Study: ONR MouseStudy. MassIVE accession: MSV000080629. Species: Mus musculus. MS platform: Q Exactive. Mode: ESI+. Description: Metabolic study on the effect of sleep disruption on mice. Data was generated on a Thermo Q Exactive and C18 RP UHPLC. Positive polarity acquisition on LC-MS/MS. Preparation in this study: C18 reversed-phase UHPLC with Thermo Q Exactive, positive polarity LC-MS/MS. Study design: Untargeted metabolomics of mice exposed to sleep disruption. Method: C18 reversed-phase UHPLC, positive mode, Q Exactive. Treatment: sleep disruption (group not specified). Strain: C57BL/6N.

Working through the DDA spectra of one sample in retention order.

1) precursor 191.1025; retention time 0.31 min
74.060 999 C3H8NO+, 105.963 597, 114.055 379 C5H8NO2+ loss of C2H7NO2, 128.019 368, 84.081 366 C5H10N+, 120.065 345 C4H10NO3+ loss of C3H5NO, 72.081 333 C4H10N+, 126.091 318, 101.060 292 C5H9O2+ loss of C2H6N2O2, 144.102 266, 146.027 257, 130.086 246 C6H12NO2+ loss of CH3NO2, 128.070 245 C6H10NO2+ loss of CH5NO2, 87.044 211 C4H7O2+, 146.081 179 C6H12NO3+ loss of CH3NO, 102.055 176 C4H8NO2+ loss of C3H7NO2, 84.044 172 C4H6NO+, 56.050 169 C3H6N+, 130.050 151 C5H8NO3+ loss of C2H7NO, 149.953 143, 90.055 140 C3H8NO2+, 70.065 138 C4H8N+, 134.045 128 C4H8NO4+ loss of C3H7N, 174.112 121, 174.022 121, 144.065 115 C6H10NO3+ loss of CH5NO, 88.039 112 C3H6NO2+, 173.092 112 C7H13N2O3+ loss of H2O
Call: Likely formula C7H14N2O4 ([M+H]+, ion C7H15N2O4+). Confidence 0.90.
Ranked candidates for C7H14N2O4 [M+H]+: alanyl-threonine, CC(N)C(=O)NC(C(=O)O)C(C)O (0.06); 2-(3-aminopropanoylamino)-3-hydroxybutanoic acid, CC(O)C(NC(=O)CCN)C(=O)O (0.05); H-thr-ala-oh, CC(NC(=O)C(N)C(C)O)C(=O)O (0.04); not listed (0.85)

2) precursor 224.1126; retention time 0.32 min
206.102 999 C8H16NO5+ loss of H2O, 74.060 867 C3H8NO+, 84.081 760 C5H10N+, 188.092 600 C8H14NO4+ loss of 2 H2O, 130.086 349 C6H12NO2+ loss of C2H6O4, 72.081 335 C4H10N+, 178.134 296, 86.097 295 C5H12N+, 224.113 290 precursor, 151.123 270, 129.102 270, 158.081 257 C7H12NO3+ loss of CH6O3, 86.060 233 C4H8NO+, 218.984 223, 70.065 221 C4H8N+, 140.071 217 C7H10NO2+ loss of CH8O4, 147.113 195, 84.045 189 C4H6NO+, 97.028 161 C5H5O2+, 95.060 158, 60.045 155 C2H6NO+, 56.050 146 C3H6N+, 62.060 134 C2H8NO+, 128.071 128 C6H10NO2+ loss of C2H8O4, 110.071 124, 208.063 118, 110.060 112 C6H8NO+, 207.105 106
Call: Likely formula C8H17NO6 ([M+H]+, ion C8H18NO6+). Likely class: Organooxygen compounds. Confidence 0.98.
Ranked candidates for C8H17NO6 [M+H]+: O=CC(NCCO)C(O)C(O)C(O)CO (in silico) (0.09); 3-(2-hydroxyethylamino)-6-(hydroxymethyl)oxane-2,4,5-triol, OCCNC1C(O)OC(CO)C(O)C1O (0.03); not listed (0.88)

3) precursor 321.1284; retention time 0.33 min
158.081 999 C7H12NO3+, 118.086 867 C5H12NO2+, 178.071 734 C6H12NO5+, 303.118 488 C12H19N2O7+ loss of H2O, 321.128 450 precursor, 114.055 421 C5H8NO2+, 84.081 387 C5H10N+, 202.071 340 C8H12NO5+, 116.071 309 C5H10NO2+, 140.071 305 C7H10NO2+, 185.092 292 C8H13N2O3+, 130.086 245 C6H12NO2+, 101.060 245 C5H9O2+, 112.076 242 C6H10NO+, 70.065 221 C4H8N+, 98.060 217 C5H8NO+, 86.060 208 C4H8NO+, 184.060 203 C8H10NO4+, 72.081 202 C4H10N+, 144.066 176 C6H10NO3+, 102.055 173 C4H8NO2+, 128.071 169 C6H10NO2+, 132.066 160 C5H10NO3+, 74.060 151 C3H8NO+, 110.071 149, 100.076 143 C5H10NO+, 84.044 130 C4H6NO+, 130.050 124 C5H8NO3+
Call: Likely formula C12H20N2O8 ([M+H]+, ion C12H21N2O8+). Confidence 0.96.
Ranked candidates for C12H20N2O8 [M+H]+: Mugineic acid, O=C(O)C(O)CCNC(C(=O)O)C(O)CN1CCC1C(=O)O (0.41); 3-epi-3-hydroxy-2'-deoxymugineic acid, O=C(O)C(O)CCNC(CCN1CC(O)C1C(=O)O)C(=O)O (0.14); not listed (0.45)

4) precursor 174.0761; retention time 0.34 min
128.070 999 C6H10NO2+ loss of CH2O2, 174.076 267 precursor, 82.065 139 C5H8N+ loss of C2H4O4, 116.071 136 C5H10NO2+ loss of C2H2O2, 70.065 126 C4H8N+, 72.081 110, 60.056 82, 129.074 73, 128.107 53, 60.045 42, 84.081 41 C5H10N+ loss of C2H2O4, 114.055 41 C5H8NO2+ loss of C2H4O2, 86.096 33, 130.086 28 C6H12NO2+ loss of CO2, 130.097 27, 158.092 25, 55.055 22, 129.102 21, 112.076 21
Call: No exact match. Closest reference: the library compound, CCC(NC(C)C(=O)O)C(=O)O ([M+H]+ 176.0917), shifted by -2.0157 (-H2). So [M+H]+ of C7H11NO4. Treat the relationship as a lead only.

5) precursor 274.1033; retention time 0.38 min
274.103 999 precursor, 70.065 196 C4H8N+, 84.044 107 C4H6NO+, 159.076 99 C6H11N2O3+, 86.097 91 C5H12N+, 115.087 75 C5H11N2O+, 175.119 74, 130.050 71 C5H8NO3+, 228.098 69 C9H14N3O4+ loss of CH2O2, 116.071 63 C5H10NO2+, 84.081 61 C5H10N+, 88.039 51 C3H6NO2+, 134.045 50 C4H8NO4+, 141.066 49 C6H9N2O2+, 113.071 49 C5H9N2O+, 158.092 49 C6H12N3O2+, 97.028 46 C5H5O2+, 183.076 40 C8H11N2O3+ loss of C2H5NO3, 197.128 37, 196.072 34 C8H10N3O3+ loss of C2H6O3, 129.066 31 C5H9N2O2+, 174.991 31, 238.070 30, 72.081 28 C4H10N+, 264.150 28, 130.086 26 C6H12NO2+, 256.091 25, 83.060 25 C4H7N2+
Call: Tentative composition C10H16N3O6+. Confidence 0.81.

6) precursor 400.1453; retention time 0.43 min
136.062 999 C5H6N5+, 137.046 126 C5H5N4O+, 86.096 123 C5H12N+, 70.065 103 C4H8N+, 268.103 78 C10H14N5O4+, 187.108 65 C8H15N2O3+, 84.081 62 C5H10N+, 400.146 52 precursor, 137.066 50, 175.119 44 C6H15N4O2+, 116.071 42 C5H10NO2+, 132.102 33, 72.081 29, 129.102 27, 110.071 26, 130.086 24, 253.045 21
Call: Likely formula C15H21N5O8 ([M+H]+, ion C15H22N5O8+). Confidence 0.98.
Ranked candidates for C15H21N5O8 [M+H]+: Nc1ncnc2c1ncn2C1OC(COC2OC(CO)C(O)C2O)C(O)C1O (0.15); Nc1ncnc2c1ncn2C1OC(CO)C(O)C1OC1OC(CO)C(O)C1O (0.11); Nc1ncnc2c1ncn2C1OC(CO)C(OC2OC(CO)C(O)C2O)C1O (0.04); Nc1ncnc2c1ncn2C1OC(COC2OCC(O)C(O)C2O)C(O)C1O (0.04); OCC1OC(Nc2ncnc3c2ncn3C2OC(CO)C(O)C2O)C(O)C1O (0.03); not listed (0.63)

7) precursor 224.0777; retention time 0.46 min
178.072 999 C7H8N5O+ loss of CH2O2, 224.078 284 precursor, 108.044 130 C6H6NO+, 179.075 85, 206.045 59, 178.051 39
Call: Likely formula C8H9N5O3 ([M+H]+, ion C8H10N5O3+). Confidence 0.99.
Ranked candidates for C8H9N5O3 [M+H]+: 2-[(6-oxo-1,7-dihydropurin-2-yl)amino]propanoic acid, CC(Nc1nc2nc[nH]c2c(=O)[nH]1)C(=O)O (0.43); N2-Carboxyethyl-guanine, O=C(O)CCNc1nc2nc[nH]c2c(=O)[nH]1 (0.24); not listed (0.33)

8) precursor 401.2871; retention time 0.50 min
401.287 999 precursor, 86.097 758 C5H12N+, 175.119 720 C6H15N4O2+, 70.065 269 C4H8N+, 199.180 260 C11H23N2O+, 116.071 151 C5H10NO2+, 84.081 123 C5H10N+, 158.092 122 C6H12N3O2+, 72.081 116 C4H10N+, 156.113 104 C7H14N3O+, 60.056 102, 271.176 97 C12H23N4O3+, 137.046 75 C5H5N4O+, 227.175 66 C12H23N2O2+, 84.045 51 C4H6NO+, 112.087 49 C5H10N3+, 115.087 46 C5H11N2O+, 176.123 44, 130.097 40 C5H12N3O+, 166.086 39 C9H12NO2+, 129.102 39 C6H13N2O+, 87.100 36, 384.260 35 C18H34N5O4+ loss of NH3, 187.108 35 C8H15N2O3+, 120.081 34 C8H10N+, 130.086 33 C6H12NO2+, 200.184 33, 110.071 33 C5H8N3+
Call: isoleucylleucylarginine, CCC(C)C(N)C(=O)NC(CC(C)C)C(=O)NC(CCCN=C(N)N)C(=O)O or a close isomer (C18H36N6O4, [M+H]+). Confidence 0.96.
Ranked candidates for C18H36N6O4 [M+H]+: leucylleucylarginine, CC(C)CC(N)C(=O)NC(CC(C)C)C(=O)NC(CCCN=C(N)N)C(=O)O (0.30); isoleucylleucylarginine, CCC(C)C(N)C(=O)NC(CC(C)C)C(=O)NC(CCCN=C(N)N)C(=O)O (0.04); leucylisoleucylarginine, CCC(C)C(NC(=O)C(N)CC(C)C)C(=O)NC(CCCN=C(N)N)C(=O)O (0.03); not listed (0.63)

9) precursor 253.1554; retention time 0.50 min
120.081 999 C8H10N+, 236.067 703, 236.128 590 C13H18NO3+ loss of NH3, 72.081 501 C4H10N+, 253.154 470 precursor, 165.055 285 C9H9O3+ loss of C4H12N2, 123.044 200 C7H7O2+, 84.081 156 C5H10N+, 182.081 144 C9H12NO3+ loss of C4H9N, 190.061 118, 136.076 118 C8H10NO+, 70.065 113 C4H8N+, 237.132 101, 86.097 98 C5H12N+, 121.084 92, 129.102 63 C6H13N2O+, 130.086 62 C6H12NO2+, 147.113 57 C6H15N2O2+, 208.073 49, 56.050 48 C3H6N+, 104.053 42, 236.089 37, 244.166 31, 166.059 30, 74.060 29, 110.071 28, 84.045 26, 112.087 24
Call: Likely formula C13H20N2O3 ([M+H]+, ion C13H21N2O3+). Confidence 0.93.
Ranked candidates for C13H20N2O3 [M+H]+: NCCCCNC(Cc1ccc(O)cc1)C(=O)O (0.27); N-(4-aminobutyl)-3-(3,4-dihydroxyphenyl)propanimidic acid, NCCCCNC(=O)CCc1ccc(O)c(O)c1 (0.08); NCCCCNC(=O)C(O)Cc1ccc(O)cc1 (in silico) (0.04); not listed (0.61)

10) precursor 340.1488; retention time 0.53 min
116.071 999 C5H10NO2+, 84.081 702 C5H10N+, 120.081 673 C8H10N+, 70.065 553 C4H8N+, 136.076 517 C8H10NO+, 166.086 394 C9H12NO2+, 86.096 340 C5H12N+, 110.071 310 C5H8N3+, 130.086 267 C6H12NO2+, 72.081 248 C4H10N+, 173.092 210 C7H13N2O3+, 169.061 207 C7H9N2O3+, 182.080 193 C9H12NO3+, 223.108 188 C11H15N2O3+, 74.060 183 C3H8NO+, 84.045 180 C4H6NO+, 129.102 177 C6H13N2O+, 147.113 172 C6H15N2O2+, 159.077 146 C6H11N2O3+, 88.039 140 C3H6NO2+, 131.081 134 C5H11N2O2+, 165.054 116 C9H9O3+, 322.134 114, 100.076 105 C5H10NO+, 211.053 105, 86.060 100 C4H8NO+, 323.126 96, 144.065 95 C6H10NO3+
Call: Likely formula C15H21N3O6 ([M+H]+, ion C15H22N3O6+). Confidence 0.93.

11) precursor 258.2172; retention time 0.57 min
258.217 999 precursor, 100.076 886 C5H10NO+, 128.107 500 C7H14NO+, 86.097 416 C5H12N+, 72.081 136 C4H10N+, 142.123 115 C8H16NO+, 84.081 108 C5H10N+, 70.065 68 C4H8N+, 175.119 64, 129.102 58 C6H13N2O+, 241.191 53 C13H25N2O2+ loss of NH3, 130.086 49 C6H12NO2+, 101.079 48, 147.113 43 C6H15N2O2+, 114.091 39 C6H12NO+, 129.111 34, 84.044 34, 69.070 32, 116.071 24, 171.149 22, 183.113 22, 240.207 20, 158.092 20, 157.134 20, 72.045 19, 199.180 19
Call: Tentative composition C13H28N3O2+. Confidence 0.86.

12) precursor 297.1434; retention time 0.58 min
297.144 999 precursor, 192.102 471 C11H14NO2+, 120.081 209 C8H10N+, 84.081 198 C5H10N+, 121.084 125, 255.134 101 C12H19N2O4+ loss of C2H2O, 210.112 92 C11H16NO3+ loss of C3H5NO2, 126.055 90 C6H8NO2+, 86.097 85 C5H12N+, 280.117 85 C14H18NO5+ loss of NH3, 130.086 80 C6H12NO2+, 234.111 66 C13H16NO3+ loss of CH5NO2, 70.065 65 C4H8N+, 194.118 65 C11H16NO2+, 193.106 61, 262.107 58 C14H16NO4+ loss of H2O + NH3, 110.071 39, 129.102 38 C6H13N2O+, 72.081 37 C4H10N+, 279.135 37 C14H19N2O4+ loss of H2O, 136.076 36 C8H10NO+, 84.045 29 C4H6NO+, 147.112 25 C6H15N2O2+, 60.045 25 C2H6NO+, 250.118 25, 148.060 24 C5H10NO4+, 181.097 22 C9H13N2O2+, 128.071 22 C6H10NO2+
Call: Tentative composition C14H21N2O5+. Confidence 0.78.

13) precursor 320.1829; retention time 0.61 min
173.128 999 C8H17N2O2+, 86.097 513 C5H12N+, 201.123 208 C9H17N2O3+, 84.081 127 C5H10N+, 72.081 125 C4H10N+, 87.055 122 C3H7N2O+, 159.092 109 C10H11N2+, 60.045 93 C2H6NO+, 70.065 90 C4H8N+, 120.066 90 C4H10NO3+, 174.132 84, 302.170 79 C13H24N3O5+ loss of H2O, 60.056 78, 110.071 69 C5H8N3+, 136.076 67 C8H10NO+, 170.060 66 C11H8NO+, 100.076 62 C5H10NO+, 227.089 60, 130.086 57 C6H12NO2+, 261.084 57, 155.118 51 C8H15N2O+, 236.139 51 C12H18N3O2+ loss of CH8O4, 215.139 50 C10H19N2O3+, 74.060 48 C3H8NO+, 87.100 48, 129.102 45 C6H13N2O+, 120.080 45 C8H10N+, 128.107 44 C7H14NO+
Call: Likely formula C13H25N3O6 ([M+H]+, ion C13H26N3O6+). Confidence 0.96.
Ranked candidates for C13H25N3O6 [M+H]+: Ser-Leu-Thr, CC(C)CC(NC(=O)C(N)CO)C(=O)NC(C(=O)O)C(C)O (0.30); Ser-Ile-Thr, CCC(C)C(NC(=O)C(N)CO)C(=O)NC(C(=O)O)C(C)O (0.12); not listed (0.58)

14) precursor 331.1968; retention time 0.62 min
86.097 999 C5H12N+, 197.129 558 C10H17N2O2+, 90.055 479 C3H8NO2+, 70.065 428 C4H8N+, 196.144 349 C10H18N3O+, 215.139 283 C10H19N2O3+, 72.081 190 C4H10N+, 84.081 185 C5H10N+, 313.186 181 C14H25N4O4+ loss of H2O, 84.045 177 C4H6NO+, 225.123 163 C11H17N2O3+, 129.102 138 C6H13N2O+, 185.093 138 C8H13N2O3+, 129.066 127 C5H9N2O2+, 83.060 123 C4H7N2+, 224.139 109 C11H18N3O2+, 214.155 105 C10H20N3O2+, 157.134 88 C8H17N2O+, 201.087 82 C8H13N2O4+, 102.055 79 C4H8NO2+, 242.151 77 C11H20N3O3+ loss of C3H7NO2, 243.133 76 C11H19N2O4+ loss of C3H8N2O, 130.086 73 C6H12NO2+, 141.066 72 C6H9N2O2+, 147.113 67 C6H15N2O2+, 136.076 65 C8H10NO+, 116.071 62 C5H10NO2+, 271.120 60
Call: Likely formula C14H26N4O5 ([M+H]+, ion C14H27N4O5+). Confidence 0.98.
Ranked candidates for C14H26N4O5 [M+H]+: Gln-Leu-Ala, CC(C)CC(NC(=O)C(N)CCC(N)=O)C(=O)NC(C)C(=O)O (0.23); Gln-Ile-Ala, CCC(C)C(NC(=O)C(N)CCC(N)=O)C(=O)NC(C)C(=O)O (0.03); not listed (0.74)

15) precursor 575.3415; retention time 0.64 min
229.118 999 C10H17N2O4+, 234.145 899 C9H20N3O4+, 201.123 838 C9H17N2O3+, 86.097 818 C5H12N+, 129.102 733 C6H13N2O+, 72.081 699 C4H10N+, 575.340 678 precursor, 244.165 578 C11H22N3O3+, 147.113 558 C6H15N2O2+, 84.081 539 C5H10N+, 130.086 329 C6H12NO2+, 70.065 308 C4H8N+, 347.229 302 C15H31N4O5+, 120.081 259 C8H10N+, 216.134 242 C9H18N3O3+, 191.118 205 C11H15N2O+, 102.055 140 C4H8NO2+, 87.055 132 C3H7N2O+, 226.155 117 C11H20N3O2+, 101.107 105 C5H13N2+, 230.122 103, 215.139 99 C10H19N2O3+, 235.148 96, 219.113 65 C12H15N2O2+, 183.113 63 C9H15N2O2+, 173.129 62 C8H17N2O2+, 358.209 60, 341.181 60
Call: Likely formula C25H46N6O9 ([M+H]+, ion C25H47N6O9+). Confidence 0.98.
Ranked candidates for C25H46N6O9 [M+H]+: CCC(C)C(NC(=O)C(CCC(=O)O)NC(=O)C(N)C(C)C)C(=O)NC(CO)C(=O)NC(CCCCN)C(=O)O (in silico) (0.13); not listed (0.87)

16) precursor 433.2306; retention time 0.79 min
86.097 999 C5H12N+, 72.081 547 C4H10N+, 201.086 282 C8H13N2O4+, 173.092 274 C7H13N2O3+, 201.123 219 C9H17N2O3+, 84.081 219 C5H10N+, 70.066 213 C4H8N+, 102.055 184 C4H8NO2+, 84.045 156 C4H6NO+, 120.066 145 C4H10NO3+, 157.133 131 C8H17N2O+, 187.107 130 C8H15N2O3+, 215.139 123 C10H19N2O3+, 205.118 120 C8H17N2O4+, 116.071 110 C5H10NO2+, 233.149 110 C10H21N2O4+, 110.071 100 C5H8N3+, 120.081 96 C8H10N+, 74.060 95 C3H8NO+, 229.118 92 C10H17N2O4+, 130.086 81 C6H12NO2+, 129.102 78 C6H13N2O+, 118.086 76 C5H12NO2+, 159.077 75 C6H11N2O3+, 307.090 73, 159.113 71 C7H15N2O2+, 111.044 66 C6H7O2+, 231.097 65 C9H15N2O5+
Call: Likely formula C18H32N4O8 ([M+H]+, ion C18H33N4O8+). Confidence 0.91.
Ranked candidates for C18H32N4O8 [M+H]+: CC(C)CC(NC(=O)C(CCC(=O)O)NC(=O)C(C)N)C(=O)NC(C(=O)O)C(C)O (in silico) (0.07); CCC(C)C(NC(=O)C(CCC(=O)O)NC(=O)C(C)N)C(=O)NC(C(=O)O)C(C)O (in silico) (0.03); not listed (0.90)

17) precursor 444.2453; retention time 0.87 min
203.102 999 C8H15N2O4+, 70.065 921 C4H8N+, 86.097 312 C5H12N+, 214.155 303 C10H20N3O2+, 197.129 225 C10H17N2O2+, 129.066 206 C5H9N2O2+, 196.144 170 C10H18N3O+, 215.139 164 C10H19N2O3+, 230.113 140 C9H16N3O4+, 72.081 139 C4H10N+, 84.081 139 C5H10N+, 224.140 122 C11H18N3O2+, 242.150 109 C11H20N3O3+, 84.044 100 C4H6NO+, 147.113 77 C6H15N2O2+, 101.071 77 C4H9N2O+, 204.106 76, 130.086 73 C6H12NO2+, 87.055 72 C3H7N2O+, 169.134 72 C9H17N2O+, 187.107 66 C8H15N2O3+, 116.071 63 C5H10NO2+, 243.108 51 C9H15N4O4+, 129.102 51 C6H13N2O+, 140.069 51, 157.134 44 C8H17N2O+, 215.159 44, 105.033 44 C7H5O+
Call: Likely formula C19H33N5O7 ([M+H]+, ion C19H34N5O7+). Likely class: Polypeptides. Confidence 0.97.

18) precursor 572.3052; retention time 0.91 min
101.071 999 C4H9N2O+, 70.065 477 C4H8N+, 84.045 380 C4H6NO+, 147.076 268 C5H11N2O3+, 157.097 219 C7H13N2O2+, 86.097 164 C5H12N+, 226.119 161 C10H16N3O3+, 130.050 128 C5H8NO3+, 313.150 123, 426.233 98, 572.301 81 precursor, 185.092 78 C8H13N2O3+, 197.129 78 C10H17N2O2+, 260.161 75, 84.081 69 C5H10N+, 115.086 69 C5H11N2O+, 129.066 61 C5H9N2O2+, 295.140 40, 214.155 39, 116.071 37, 72.081 35, 242.150 35, 167.082 34, 196.144 31, 188.071 30, 129.102 30, 278.114 29, 102.055 28
Call: Likely formula C24H41N7O9 ([M+H]+, ion C24H42N7O9+). Confidence 0.96.

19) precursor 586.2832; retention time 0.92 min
70.065 999 C4H8N+, 195.076 529 C9H11N2O3+, 212.103 417 C9H14N3O3+, 72.081 307 C4H10N+, 324.119 230 C14H18N3O6+, 86.096 209 C5H12N+, 199.107 206 C9H15N2O3+, 306.108 194, 188.070 192 C11H10NO2+, 282.108 163 C12H16N3O5+, 341.146 152 C14H21N4O6+, 118.087 96 C5H12NO2+, 184.108 93 C8H14N3O2+, 227.102 92 C10H15N2O4+, 84.044 92 C4H6NO+, 84.081 92 C5H10N+, 586.280 85 precursor, 284.122 85, 102.055 77 C4H8NO2+, 187.071 77 C7H11N2O4+, 307.091 76, 452.179 75, 129.102 73 C6H13N2O+, 136.075 71 C8H10NO+, 472.237 65 C15H34N7O10+, 381.140 64 C16H21N4O7+, 398.167 62 C16H24N5O7+, 110.071 61 C5H8N3+
Call: Likely formula C24H39N7O10 ([M+H]+, ion C24H40N7O10+). Likely class: Polypeptides. Confidence 0.98.

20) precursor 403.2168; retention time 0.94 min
86.097 999 C5H12N+, 72.081 509 C4H10N+, 201.087 291 C8H13N2O4+, 185.165 250 C10H21N2O+, 173.092 237 C7H13N2O3+, 70.065 193 C4H8N+, 157.133 165 C8H17N2O+, 203.139 164 C9H19N2O3+, 84.081 163 C5H10N+, 213.160 134 C11H21N2O2+, 102.055 116 C4H8NO2+, 155.082 102 C7H11N2O2+, 84.044 99 C4H6NO+, 215.104 95, 186.088 84 C7H12N3O3+, 189.123 79 C8H17N2O3+, 188.071 73 C11H10NO2+, 116.070 71 C5H10NO2+, 200.103 70 C8H14N3O3+, 74.060 68 C3H8NO+, 185.128 64 C9H17N2O2+, 110.071 64 C5H8N3+, 90.055 60 C3H8NO2+, 129.102 60 C6H13N2O+, 129.066 60 C5H9N2O2+, 130.086 59 C6H12NO2+, 159.077 58 C6H11N2O3+, 87.100 53
Call: Likely formula C17H30N4O7 ([M+H]+, ion C17H31N4O7+). Confidence 0.97.
